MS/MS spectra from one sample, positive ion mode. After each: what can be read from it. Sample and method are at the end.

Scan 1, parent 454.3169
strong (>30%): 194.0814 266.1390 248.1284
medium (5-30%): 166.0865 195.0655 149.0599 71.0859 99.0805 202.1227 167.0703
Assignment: Precursor ion composition C25H44NO6+; no structure assigned. Elutes at 5.3 min.
Peak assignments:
m/z 71.0859 C5H11+
m/z 99.0805 C6H11O+
m/z 149.0599 C9H9O2+
m/z 166.0865 C9H12NO2+
m/z 167.0703 C9H11O3+
m/z 194.0814 C10H12NO3+
m/z 195.0655 C10H11O4+
m/z 202.1227 C13H16NO+
m/z 248.1284 C14H18NO3+
m/z 266.1390 C14H20NO4+

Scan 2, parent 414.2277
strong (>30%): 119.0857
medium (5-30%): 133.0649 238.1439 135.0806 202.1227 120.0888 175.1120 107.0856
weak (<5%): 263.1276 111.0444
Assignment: The ion is C24H32NO5+. Confidence 0.98. Elutes at 5.2 min.
Peak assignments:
m/z 107.0856 C8H11+
m/z 111.0444 C6H7O2+
m/z 119.0857 C9H11+
m/z 133.0649 C9H9O+
m/z 135.0806 C9H11O+
m/z 175.1120 C12H15O+
m/z 202.1227 C13H16NO+
m/z 238.1439 C13H20NO3+
m/z 263.1276 C15H19O4+

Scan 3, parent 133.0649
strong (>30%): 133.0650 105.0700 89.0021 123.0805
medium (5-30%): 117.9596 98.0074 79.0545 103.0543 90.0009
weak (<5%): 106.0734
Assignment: The ion is C9H9O+. Class: Benzene and substituted derivatives. Confidence 1.00. Elutes at 5.2 min.
Peak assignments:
m/z 79.0545 C6H7+
m/z 103.0543 C8H7+
m/z 105.0700 C8H9+
m/z 133.0650 precursor

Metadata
Organism: Mus musculus
Instrument: Q Exactive
Method: C18 positive mode DDA Q Exactive
Title: Maternal Infant Mouse Antibiotics
Tags: antibiotics, milk
Accession: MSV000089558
